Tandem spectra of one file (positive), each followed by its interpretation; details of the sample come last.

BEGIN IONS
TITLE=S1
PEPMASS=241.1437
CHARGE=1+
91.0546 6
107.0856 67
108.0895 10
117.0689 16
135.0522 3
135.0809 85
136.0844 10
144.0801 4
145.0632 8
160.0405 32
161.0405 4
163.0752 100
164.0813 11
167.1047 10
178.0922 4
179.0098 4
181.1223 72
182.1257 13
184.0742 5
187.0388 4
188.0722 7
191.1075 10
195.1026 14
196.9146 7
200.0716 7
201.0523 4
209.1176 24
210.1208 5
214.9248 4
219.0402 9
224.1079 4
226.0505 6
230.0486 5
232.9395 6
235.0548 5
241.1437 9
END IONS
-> Likely formula C13H20O4 ([M+H]+, ion C13H21O4+). Eluted at 5.6 min.
Peak assignments: m/z 91.0546 C7H7+; m/z 107.0856 C8H11+; m/z 135.0809 C9H11O+; m/z 163.0752 C10H11O2+; m/z 181.1223 C11H17O2+; m/z 191.1075 C12H15O2+; m/z 195.1026 C11H15O3+; m/z 209.1176 C12H17O3+; m/z 241.1437 precursor

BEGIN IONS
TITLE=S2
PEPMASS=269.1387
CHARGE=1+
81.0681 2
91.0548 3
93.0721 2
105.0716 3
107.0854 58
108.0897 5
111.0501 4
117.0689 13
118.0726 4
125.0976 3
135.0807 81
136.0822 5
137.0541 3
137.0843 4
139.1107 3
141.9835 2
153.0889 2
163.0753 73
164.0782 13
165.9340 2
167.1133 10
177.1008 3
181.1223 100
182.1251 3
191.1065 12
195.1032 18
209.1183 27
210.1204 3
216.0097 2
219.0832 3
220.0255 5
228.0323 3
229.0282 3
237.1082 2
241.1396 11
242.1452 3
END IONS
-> Composition C14H21O5+; not identified further. Eluted at 5.6 min.
Peak assignments: m/z 107.0854 C8H11+; m/z 135.0807 C9H11O+; m/z 163.0753 C10H11O2+; m/z 181.1223 C11H17O2+; m/z 191.1065 C12H15O2+; m/z 209.1183 C12H17O3+

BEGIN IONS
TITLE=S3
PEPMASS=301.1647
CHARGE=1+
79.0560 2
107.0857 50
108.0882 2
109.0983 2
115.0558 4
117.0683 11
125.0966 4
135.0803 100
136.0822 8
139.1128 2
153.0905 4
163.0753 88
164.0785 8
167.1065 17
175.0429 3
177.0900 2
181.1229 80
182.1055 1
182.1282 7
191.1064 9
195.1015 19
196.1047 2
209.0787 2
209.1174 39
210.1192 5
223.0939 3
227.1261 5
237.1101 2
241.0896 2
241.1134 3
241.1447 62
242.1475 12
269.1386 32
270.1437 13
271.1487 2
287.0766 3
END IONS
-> Likely formula C15H24O6 ([M+H]+, ion C15H25O6+). Eluted at 5.6 min.
Peak assignments: m/z 107.0857 C8H11+; m/z 135.0803 C9H11O+; m/z 163.0753 C10H11O2+; m/z 167.1065 C10H15O2+; m/z 181.1229 C11H17O2+; m/z 191.1064 C12H15O2+; m/z 195.1015 C11H15O3+; m/z 209.1174 C12H17O3+; m/z 269.1386 C14H21O5+

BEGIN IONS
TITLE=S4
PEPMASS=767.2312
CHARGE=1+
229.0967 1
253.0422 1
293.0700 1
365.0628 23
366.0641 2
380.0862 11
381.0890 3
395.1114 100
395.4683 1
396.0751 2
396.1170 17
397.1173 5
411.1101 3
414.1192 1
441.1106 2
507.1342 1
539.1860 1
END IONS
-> Composition C40H40NaO14+; not identified further. Class: Flavonoids. Eluted at 5.7 min.
Peak assignments: m/z 365.0628 C18H14NaO7+; m/z 380.0862 C19H17NaO7+•

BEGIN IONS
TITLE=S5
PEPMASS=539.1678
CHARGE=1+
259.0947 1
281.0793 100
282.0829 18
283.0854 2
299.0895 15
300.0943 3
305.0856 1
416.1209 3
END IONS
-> Composition C30H28NaO8+; not identified further. Eluted at 5.7 min.
Peak assignments: m/z 281.0793 C15H14NaO4+; m/z 299.0895 C15H16NaO5+

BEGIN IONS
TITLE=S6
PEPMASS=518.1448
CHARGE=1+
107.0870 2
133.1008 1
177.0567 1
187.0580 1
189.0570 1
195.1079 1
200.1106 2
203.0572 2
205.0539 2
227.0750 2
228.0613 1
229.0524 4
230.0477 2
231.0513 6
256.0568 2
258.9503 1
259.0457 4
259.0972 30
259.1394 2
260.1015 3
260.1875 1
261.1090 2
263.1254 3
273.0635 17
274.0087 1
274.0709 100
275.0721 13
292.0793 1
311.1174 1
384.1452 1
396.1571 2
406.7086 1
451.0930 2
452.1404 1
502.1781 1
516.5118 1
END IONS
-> Composition C28H24NO9+; not identified further. Class: Quinolines and derivatives. Eluted at 5.8 min.
Peak assignments: m/z 259.0972 C15H15O4+; m/z 273.0635 C14H11NO5+•; m/z 274.0709 C14H12NO5+

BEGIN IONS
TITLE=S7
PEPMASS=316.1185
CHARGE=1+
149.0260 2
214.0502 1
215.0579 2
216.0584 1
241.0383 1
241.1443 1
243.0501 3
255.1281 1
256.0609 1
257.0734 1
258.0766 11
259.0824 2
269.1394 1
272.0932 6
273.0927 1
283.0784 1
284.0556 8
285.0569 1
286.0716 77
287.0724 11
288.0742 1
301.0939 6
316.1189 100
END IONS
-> Likely formula C17H17NO5 ([M+H]+, ion C17H18NO5+). Class: Quinolines and derivatives. Eluted at 6.0 min.
Peak assignments: m/z 258.0766 C14H12NO4+; m/z 286.0716 C15H12NO5+; m/z 316.1189 precursor

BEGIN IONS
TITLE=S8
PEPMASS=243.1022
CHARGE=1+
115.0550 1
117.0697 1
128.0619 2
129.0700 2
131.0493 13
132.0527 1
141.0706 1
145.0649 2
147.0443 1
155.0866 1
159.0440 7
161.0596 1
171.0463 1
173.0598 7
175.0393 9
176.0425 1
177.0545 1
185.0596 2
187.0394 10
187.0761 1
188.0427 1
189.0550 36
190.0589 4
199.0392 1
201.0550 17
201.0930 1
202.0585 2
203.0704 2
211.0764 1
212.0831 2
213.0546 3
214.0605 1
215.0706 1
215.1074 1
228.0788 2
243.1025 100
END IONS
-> Composition C15H15O3+; not identified further. Class: Coumarins and derivatives. Eluted at 6.0 min.
Peak assignments: m/z 129.0700 C10H9+; m/z 131.0493 C9H7O+; m/z 145.0649 C10H9O+; m/z 159.0440 C10H7O2+; m/z 173.0598 C11H9O2+; m/z 175.0393 C10H7O3+; m/z 185.0596 C12H9O2+; m/z 187.0394 C11H7O3+; m/z 189.0550 C11H9O3+; m/z 201.0550 C12H9O3+; m/z 203.0704 C12H11O3+; m/z 213.0546 C13H9O3+; m/z 243.1025 precursor

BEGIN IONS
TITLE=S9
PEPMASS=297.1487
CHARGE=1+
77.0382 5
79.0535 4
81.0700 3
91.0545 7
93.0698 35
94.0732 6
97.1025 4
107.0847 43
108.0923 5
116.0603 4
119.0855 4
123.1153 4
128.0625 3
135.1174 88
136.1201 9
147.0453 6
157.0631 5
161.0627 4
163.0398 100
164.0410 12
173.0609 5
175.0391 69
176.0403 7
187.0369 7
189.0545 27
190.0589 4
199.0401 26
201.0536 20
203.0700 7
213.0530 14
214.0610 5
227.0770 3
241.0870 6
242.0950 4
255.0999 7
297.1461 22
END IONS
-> Composition C19H21O3+; not identified further. Class: Prenol lipids. Eluted at 6.1 min.
Peak assignments: m/z 77.0382 C6H5+; m/z 91.0545 C7H7+; m/z 93.0698 C7H9+; m/z 107.0847 C8H11+; m/z 119.0855 C9H11+; m/z 135.1174 C10H15+; m/z 163.0398 C9H7O3+; m/z 175.0391 C10H7O3+; m/z 189.0545 C11H9O3+; m/z 199.0401 C12H7O3+; m/z 203.0700 C12H11O3+; m/z 241.0870 C15H13O3+; m/z 297.1461 precursor

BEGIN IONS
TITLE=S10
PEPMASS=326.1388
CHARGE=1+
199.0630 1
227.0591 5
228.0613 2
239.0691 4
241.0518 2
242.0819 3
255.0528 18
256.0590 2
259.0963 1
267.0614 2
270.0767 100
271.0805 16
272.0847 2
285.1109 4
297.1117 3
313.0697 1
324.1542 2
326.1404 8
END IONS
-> Composition C19H20NO4+; not identified further. Eluted at 6.1 min.
Peak assignments: m/z 255.0528 C14H9NO4+•; m/z 270.0767 C15H12NO4+; m/z 326.1404 precursor
Ranked candidates for C19H19NO4 [M+H]+: Junosine, CC(C)=CCc1c(O)cc2c(c1O)c(=O)c1cccc(O)c1n2C: 22%; Buxifoliadine C, COc1cc2[nH]c3c(O)cccc3c(=O)c2c(O)c1CC=C(C)C: 10%; Glycocitrine-I, CC(C)=CCc1c(O)cc(O)c2c(=O)c3cccc(O)c3n(C)c12: 6%; other: 62%

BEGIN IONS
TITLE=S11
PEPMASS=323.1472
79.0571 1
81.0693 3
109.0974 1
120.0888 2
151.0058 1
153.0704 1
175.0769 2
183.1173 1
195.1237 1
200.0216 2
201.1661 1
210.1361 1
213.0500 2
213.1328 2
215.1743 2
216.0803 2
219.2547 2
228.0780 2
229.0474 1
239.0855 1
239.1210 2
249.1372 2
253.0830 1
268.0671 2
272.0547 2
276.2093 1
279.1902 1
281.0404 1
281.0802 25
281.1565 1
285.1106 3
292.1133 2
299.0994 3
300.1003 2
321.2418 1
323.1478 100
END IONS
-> Not annotated. Eluted at 6.4 min.

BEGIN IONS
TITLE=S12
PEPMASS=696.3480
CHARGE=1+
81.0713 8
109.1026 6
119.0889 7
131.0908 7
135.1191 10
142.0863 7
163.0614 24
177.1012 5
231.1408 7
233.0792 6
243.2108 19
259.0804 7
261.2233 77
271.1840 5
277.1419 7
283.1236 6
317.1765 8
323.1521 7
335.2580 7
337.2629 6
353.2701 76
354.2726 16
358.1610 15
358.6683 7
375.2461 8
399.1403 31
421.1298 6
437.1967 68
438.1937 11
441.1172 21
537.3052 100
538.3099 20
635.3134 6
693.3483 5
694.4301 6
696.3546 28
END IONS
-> Best formula C39H43F2N7O3 as [M+H]+; not identified further. Eluted at 6.4 min.
Peak assignments: m/z 142.0863 C7H12NO2+; m/z 163.0614 C7H7N4O+; m/z 231.1408 C10H17F2N4+; m/z 243.2108 C18H27+; m/z 261.2233 C15H30FO2+; m/z 271.1840 C11H25F2N2O3+; m/z 323.1521 C15H20FN4O3+; m/z 337.2629 C23H33N2+; m/z 421.1298 C25H17N4O3+; m/z 437.1967 C27H25N4O2+; m/z 441.1172 C25H15F2N4O2+; m/z 635.3134 C37H40FN6O3+; m/z 696.3546 precursor

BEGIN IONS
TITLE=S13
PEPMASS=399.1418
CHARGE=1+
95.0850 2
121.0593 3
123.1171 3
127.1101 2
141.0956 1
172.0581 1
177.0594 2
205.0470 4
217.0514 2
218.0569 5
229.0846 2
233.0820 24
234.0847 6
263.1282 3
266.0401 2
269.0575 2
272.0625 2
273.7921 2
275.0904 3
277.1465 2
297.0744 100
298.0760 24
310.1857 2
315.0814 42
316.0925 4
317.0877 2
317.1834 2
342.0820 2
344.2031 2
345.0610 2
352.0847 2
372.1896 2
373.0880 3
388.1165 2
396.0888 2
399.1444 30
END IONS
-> Likely formula C20H24O7 ([M+Na]+, ion C20H24NaO7+). Class: Coumarins and derivatives. Eluted at 6.4 min.
Peak assignments: m/z 233.0820 C13H13O4+; m/z 297.0744 C15H14NaO5+; m/z 399.1444 precursor

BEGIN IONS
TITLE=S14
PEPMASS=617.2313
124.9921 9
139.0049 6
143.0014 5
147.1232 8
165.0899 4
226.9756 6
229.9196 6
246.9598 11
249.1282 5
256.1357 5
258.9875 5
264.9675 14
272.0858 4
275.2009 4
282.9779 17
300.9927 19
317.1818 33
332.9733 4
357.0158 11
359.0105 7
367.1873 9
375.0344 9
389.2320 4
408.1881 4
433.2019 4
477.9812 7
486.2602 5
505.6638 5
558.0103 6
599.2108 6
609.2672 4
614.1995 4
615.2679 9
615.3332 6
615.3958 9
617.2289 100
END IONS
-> Unknown. Eluted at 6.4 min.

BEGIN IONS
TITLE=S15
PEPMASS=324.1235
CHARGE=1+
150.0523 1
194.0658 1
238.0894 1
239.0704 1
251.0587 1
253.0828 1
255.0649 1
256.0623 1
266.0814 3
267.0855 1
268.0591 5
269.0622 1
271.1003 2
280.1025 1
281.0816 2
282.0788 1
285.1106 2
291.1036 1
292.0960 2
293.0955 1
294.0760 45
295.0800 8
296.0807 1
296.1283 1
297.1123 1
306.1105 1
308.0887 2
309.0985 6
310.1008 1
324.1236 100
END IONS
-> Composition C19H18NO4+; not identified further. Class: Quinolines and derivatives. Eluted at 6.6 min.
Peak assignments: m/z 266.0814 C16H12NO3+; m/z 281.0816 C17H13O4+; m/z 292.0960 C18H14NO3+; m/z 294.0760 C17H12NO4+; m/z 309.0985 C18H15NO4+•; m/z 324.1236 precursor

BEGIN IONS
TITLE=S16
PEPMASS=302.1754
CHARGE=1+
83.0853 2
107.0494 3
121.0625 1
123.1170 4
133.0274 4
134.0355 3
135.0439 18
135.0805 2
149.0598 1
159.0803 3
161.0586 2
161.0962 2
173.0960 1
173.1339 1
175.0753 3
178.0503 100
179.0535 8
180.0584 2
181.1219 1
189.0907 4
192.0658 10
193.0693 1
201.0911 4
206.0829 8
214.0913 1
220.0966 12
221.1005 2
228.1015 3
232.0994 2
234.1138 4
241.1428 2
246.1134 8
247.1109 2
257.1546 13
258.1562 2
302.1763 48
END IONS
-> Likely formula C18H23NO3 ([M+H]+, ion C18H24NO3+). Class: Prenol lipids. Eluted at 6.6 min.
Peak assignments: m/z 135.0439 C8H7O2+; m/z 178.0503 C9H8NO3+; m/z 192.0658 C10H10NO3+; m/z 220.0966 C12H14NO3+; m/z 246.1134 C14H16NO3+; m/z 257.1546 C17H21O2+; m/z 302.1763 precursor

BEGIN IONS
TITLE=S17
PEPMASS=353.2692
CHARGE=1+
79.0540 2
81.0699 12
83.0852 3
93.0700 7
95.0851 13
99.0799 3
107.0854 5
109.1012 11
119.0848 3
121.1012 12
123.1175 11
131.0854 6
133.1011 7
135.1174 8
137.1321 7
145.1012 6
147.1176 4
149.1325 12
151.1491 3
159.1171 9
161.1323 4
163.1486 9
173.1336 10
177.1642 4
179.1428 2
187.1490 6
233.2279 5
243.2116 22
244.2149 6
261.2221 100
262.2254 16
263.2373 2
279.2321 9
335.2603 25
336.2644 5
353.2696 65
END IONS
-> Likely formula C21H36O4 ([M+H]+, ion C21H37O4+). Class: Fatty Acyls. Eluted at 6.8 min.
Peak assignments: m/z 81.0699 C6H9+; m/z 93.0700 C7H9+; m/z 95.0851 C7H11+; m/z 107.0854 C8H11+; m/z 109.1012 C8H13+; m/z 121.1012 C9H13+; m/z 123.1175 C9H15+; m/z 131.0854 C10H11+; m/z 133.1011 C10H13+; m/z 135.1174 C10H15+; m/z 137.1321 C10H17+; m/z 145.1012 C11H13+; m/z 147.1176 C11H15+; m/z 149.1325 C11H17+; m/z 159.1171 C12H15+; m/z 161.1323 C12H17+; m/z 163.1486 C12H19+; m/z 173.1336 C13H17+; m/z 187.1490 C14H19+; m/z 243.2116 C18H27+; m/z 261.2221 C18H29O+; m/z 279.2321 C18H31O2+; m/z 353.2696 precursor

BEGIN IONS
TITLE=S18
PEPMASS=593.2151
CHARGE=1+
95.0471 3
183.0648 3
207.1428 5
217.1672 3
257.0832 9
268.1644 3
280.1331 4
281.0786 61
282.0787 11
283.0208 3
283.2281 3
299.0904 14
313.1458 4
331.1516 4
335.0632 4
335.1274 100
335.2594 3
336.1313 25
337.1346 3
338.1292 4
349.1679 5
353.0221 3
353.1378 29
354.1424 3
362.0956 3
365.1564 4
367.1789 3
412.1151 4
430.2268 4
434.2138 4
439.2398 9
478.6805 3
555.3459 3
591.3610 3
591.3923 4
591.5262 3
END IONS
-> Likely formula C34H34O8 ([M+Na]+, ion C34H34NaO8+). Class: Coumarins and derivatives. Eluted at 7.0 min.
Peak assignments: m/z 281.0786 C15H14NaO4+; m/z 331.1516 C17H24NaO5+; m/z 335.1274 C21H19O4+

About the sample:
Species: Citrus sinensis
Instrument: maXis 4G
Preparation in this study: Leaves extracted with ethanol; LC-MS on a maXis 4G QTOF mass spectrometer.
Run details: method: maXis 4G LC-MS; material: leaf; extract: ethanol
Project: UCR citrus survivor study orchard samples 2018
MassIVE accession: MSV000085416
